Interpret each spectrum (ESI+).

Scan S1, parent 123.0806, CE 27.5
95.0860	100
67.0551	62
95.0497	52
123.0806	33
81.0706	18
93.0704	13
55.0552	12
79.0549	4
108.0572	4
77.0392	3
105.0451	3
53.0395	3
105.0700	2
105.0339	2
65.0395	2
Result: Ion formula C8H11O+; adduct and structure open.
Assigned peaks: 123.0806 = C8H11O+ precursor; 95.0860 = C7H11+ (CO lost); 95.0497 = C6H7O+ (C2H4 lost); 93.0704 = C7H9+ (CH2O lost); 81.0706 = C6H9+ (C2H2O lost); 79.0549 = C6H7+ (C2H4O lost); 67.0551 = C5H7+ (C3H4O lost); 55.0552 = C4H7+ (C4H4O lost)

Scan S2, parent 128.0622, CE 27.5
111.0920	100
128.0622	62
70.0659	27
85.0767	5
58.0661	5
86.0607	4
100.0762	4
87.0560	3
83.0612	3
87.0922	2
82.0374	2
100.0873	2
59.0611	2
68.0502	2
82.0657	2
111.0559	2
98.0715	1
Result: Unassigned.

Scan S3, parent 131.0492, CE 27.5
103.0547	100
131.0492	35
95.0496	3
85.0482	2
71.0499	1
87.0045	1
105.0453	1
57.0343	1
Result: Ion formula C9H7O+; adduct and structure open.
Assigned peaks: 131.0492 = C9H7O+ precursor; 103.0547 = C8H7+ (CO lost)
Possible structures for C9H8O2 [M+H-H2O]+ (probability): Cinnamic acid, O=C(O)C=Cc1ccccc1: 0.30; none of these: 0.70

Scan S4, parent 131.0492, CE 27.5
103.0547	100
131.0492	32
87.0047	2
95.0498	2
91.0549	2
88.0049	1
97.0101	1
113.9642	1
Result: Ion formula C9H7O+; adduct and structure open.
Assigned peaks: 131.0492 = C9H7O+ precursor; 103.0547 = C8H7+ (CO lost)
Possible structures for C9H8O2 [M+H-H2O]+ (probability): Cinnamic acid, O=C(O)C=Cc1ccccc1: 0.37; none of these: 0.63

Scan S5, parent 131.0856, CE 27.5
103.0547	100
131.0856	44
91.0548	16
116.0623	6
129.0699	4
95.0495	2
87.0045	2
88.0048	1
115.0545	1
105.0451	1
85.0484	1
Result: Ion formula C10H11+; adduct and structure open.
Assigned peaks: 131.0856 = C10H11+ precursor; 103.0547 = C8H7+ (C2H4 lost); 91.0548 = C7H7+ (C3H4 lost)

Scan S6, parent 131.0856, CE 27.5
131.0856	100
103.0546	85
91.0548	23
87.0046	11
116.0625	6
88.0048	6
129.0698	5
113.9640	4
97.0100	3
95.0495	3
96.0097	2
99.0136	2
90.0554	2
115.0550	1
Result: Ion formula C10H11+; adduct and structure open.
Assigned peaks: 131.0856 = C10H11+ precursor; 103.0546 = C8H7+ (C2H4 lost); 91.0548 = C7H7+ (C3H4 lost)

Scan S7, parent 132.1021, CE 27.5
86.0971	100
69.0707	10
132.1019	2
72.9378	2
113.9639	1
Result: C6H14NO2+; most likely C6H13NO2 as [M+H]+. No structure assigned. Class: Carboxylic acids and derivatives.
Assigned peaks: 132.1019 = C6H14NO2+ precursor; 86.0971 = C5H12N+ (CH2O2 lost); 69.0707 = C5H9+ (CH5NO2 lost)
Possible structures for C6H13NO2 [M+H]+ (probability): Leucine, CC(C)CC(N)C(=O)O: 0.37; Isoleucine, CCC(C)C(N)C(=O)O: 0.07; Norleucine, CCCCC(N)C(=O)O: 0.05; none of these: 0.51

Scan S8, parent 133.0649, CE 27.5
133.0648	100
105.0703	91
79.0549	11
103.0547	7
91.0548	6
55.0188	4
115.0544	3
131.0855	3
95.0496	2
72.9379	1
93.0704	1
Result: Ion formula C9H9O+; adduct and structure open.
Assigned peaks: 133.0648 = C9H9O+ precursor; 105.0703 = C8H9+ (CO lost); 103.0547 = C8H7+ (CH2O lost); 91.0548 = C7H7+ (C2H2O lost); 79.0549 = C6H7+ (C3H2O lost); 55.0188 = C3H3O+ (C6H6 lost)

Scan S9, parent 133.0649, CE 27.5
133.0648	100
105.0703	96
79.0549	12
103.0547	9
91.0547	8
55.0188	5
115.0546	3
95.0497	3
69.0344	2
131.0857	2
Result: Ion formula C9H9O+; adduct and structure open.
Assigned peaks: 133.0648 = C9H9O+ precursor; 105.0703 = C8H9+ (CO lost); 103.0547 = C8H7+ (CH2O lost); 91.0547 = C7H7+ (C2H2O lost); 79.0549 = C6H7+ (C3H2O lost); 55.0188 = C3H3O+ (C6H6 lost)

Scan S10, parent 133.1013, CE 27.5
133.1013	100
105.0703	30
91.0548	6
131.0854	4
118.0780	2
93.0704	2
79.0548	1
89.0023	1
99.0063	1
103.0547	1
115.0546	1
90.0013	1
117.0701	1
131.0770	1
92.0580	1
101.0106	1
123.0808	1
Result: Ion formula C10H13+; adduct and structure open.
Assigned peaks: 133.1013 = C10H13+ precursor; 105.0703 = C8H9+ (C2H4 lost); 93.0704 = C7H9+ (C3H4 lost); 91.0548 = C7H7+ (C3H6 lost)

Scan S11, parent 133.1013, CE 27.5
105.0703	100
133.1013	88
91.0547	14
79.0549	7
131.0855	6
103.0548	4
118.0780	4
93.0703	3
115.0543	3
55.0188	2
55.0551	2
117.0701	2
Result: Ion formula C10H13+; adduct and structure open.
Assigned peaks: 133.1013 = C10H13+ precursor; 105.0703 = C8H9+ (C2H4 lost); 103.0548 = C8H7+ (C2H6 lost); 91.0547 = C7H7+ (C3H6 lost); 79.0549 = C6H7+ (C4H6 lost)

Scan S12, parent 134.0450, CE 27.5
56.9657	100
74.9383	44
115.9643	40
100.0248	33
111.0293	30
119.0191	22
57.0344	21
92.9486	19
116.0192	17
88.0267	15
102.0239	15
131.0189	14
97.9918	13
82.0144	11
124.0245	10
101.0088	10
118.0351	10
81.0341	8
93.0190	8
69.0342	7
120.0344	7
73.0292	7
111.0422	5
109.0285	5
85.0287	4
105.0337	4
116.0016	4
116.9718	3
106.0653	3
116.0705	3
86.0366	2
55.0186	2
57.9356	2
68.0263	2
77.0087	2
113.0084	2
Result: No confident match or formula.

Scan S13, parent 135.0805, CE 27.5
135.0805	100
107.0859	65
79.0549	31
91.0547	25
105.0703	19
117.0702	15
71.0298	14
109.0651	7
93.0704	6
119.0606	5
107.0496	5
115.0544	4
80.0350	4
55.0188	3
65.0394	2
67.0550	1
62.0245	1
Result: Ion formula C9H11O+; adduct and structure open.
Assigned peaks: 135.0805 = C9H11O+ precursor; 117.0702 = C9H9+ (H2O lost); 109.0651 = C7H9O+ (C2H2 lost); 107.0859 = C8H11+ (CO lost); 107.0496 = C7H7O+ (C2H4 lost); 105.0703 = C8H9+ (CH2O lost); 93.0704 = C7H9+ (C2H2O lost); 91.0547 = C7H7+ (C2H4O lost); 79.0549 = C6H7+ (C3H4O lost); 55.0188 = C3H3O+ (C6H8 lost)

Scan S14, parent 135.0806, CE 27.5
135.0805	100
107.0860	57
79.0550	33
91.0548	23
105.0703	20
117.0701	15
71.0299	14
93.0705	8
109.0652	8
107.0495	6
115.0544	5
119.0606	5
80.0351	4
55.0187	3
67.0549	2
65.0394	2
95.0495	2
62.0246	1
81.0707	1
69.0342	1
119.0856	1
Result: Ion formula C9H11O+; adduct and structure open.
Assigned peaks: 135.0805 = C9H11O+ precursor; 117.0701 = C9H9+ (H2O lost); 109.0652 = C7H9O+ (C2H2 lost); 107.0860 = C8H11+ (CO lost); 107.0495 = C7H7O+ (C2H4 lost); 105.0703 = C8H9+ (CH2O lost); 93.0705 = C7H9+ (C2H2O lost); 91.0548 = C7H7+ (C2H4O lost); 79.0550 = C6H7+ (C3H4O lost); 55.0187 = C3H3O+ (C6H8 lost)

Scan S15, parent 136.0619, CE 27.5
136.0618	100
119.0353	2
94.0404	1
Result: Ion formula C5H6N5+; adduct and structure open.
Assigned peaks: 136.0618 = C5H6N5+ precursor; 119.0353 = C5H3N4+ (NH3 lost); 94.0404 = C4H4N3+ (CH2N2 lost)

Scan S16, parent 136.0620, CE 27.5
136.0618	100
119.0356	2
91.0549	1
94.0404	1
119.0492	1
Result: Ion formula C5H6N5+; adduct and structure open. Class: Imidazopyrimidines.
Assigned peaks: 136.0618 = C5H6N5+ precursor; 119.0356 = C5H3N4+ (NH3 lost); 94.0404 = C4H4N3+ (CH2N2 lost)

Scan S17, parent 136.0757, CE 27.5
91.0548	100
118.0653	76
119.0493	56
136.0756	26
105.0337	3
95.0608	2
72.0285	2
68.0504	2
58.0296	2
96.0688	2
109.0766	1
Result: Ion formula C8H10NO+; adduct and structure open.
Assigned peaks: 136.0756 = C8H10NO+ precursor; 119.0493 = C8H7O+ (NH3 lost); 118.0653 = C8H8N+ (H2O lost); 91.0548 = C7H7+ (CH3NO lost)

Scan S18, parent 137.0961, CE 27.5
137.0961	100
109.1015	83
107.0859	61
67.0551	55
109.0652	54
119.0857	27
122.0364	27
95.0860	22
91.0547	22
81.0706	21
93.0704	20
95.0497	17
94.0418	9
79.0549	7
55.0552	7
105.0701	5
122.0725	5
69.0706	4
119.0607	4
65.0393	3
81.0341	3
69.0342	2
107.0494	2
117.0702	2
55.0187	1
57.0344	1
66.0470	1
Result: Ion formula C9H13O+; adduct and structure open.
Assigned peaks: 137.0961 = C9H13O+ precursor; 119.0857 = C9H11+ (H2O lost); 109.1015 = C8H13+ (CO lost); 109.0652 = C7H9O+ (C2H4 lost); 107.0859 = C8H11+ (CH2O lost); 105.0701 = C8H9+ (CH4O lost); 95.0860 = C7H11+ (C2H2O lost); 95.0497 = C6H7O+ (C3H6 lost); 94.0418 = C6H6O+•; 93.0704 = C7H9+ (C2H4O lost); 91.0547 = C7H7+ (C2H6O lost); 81.0706 = C6H9+ (C3H4O lost); 79.0549 = C6H7+ (C3H6O lost); 69.0706 = C5H9+ (C4H4O lost); 67.0551 = C5H7+ (C4H6O lost); 55.0552 = C4H7+ (C5H6O lost)
Possible structures for C9H12O [M+H]+ (probability): 4-Ethyl-2-methylphenol, CCc1ccc(O)c(C)c1: 0.05; 2-Ethyl-6-methylphenol, CCc1cccc(C)c1O: 0.04; Cc1ccc(C(C)O)cc1: 0.04; 2-Ethyl-4-methylphenol, CCc1cc(C)ccc1O: 0.03; none of these: 0.84

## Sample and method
Source given for the study: Taxus wallichiana var. chinensis
Acquired on: Q Exactive
Title: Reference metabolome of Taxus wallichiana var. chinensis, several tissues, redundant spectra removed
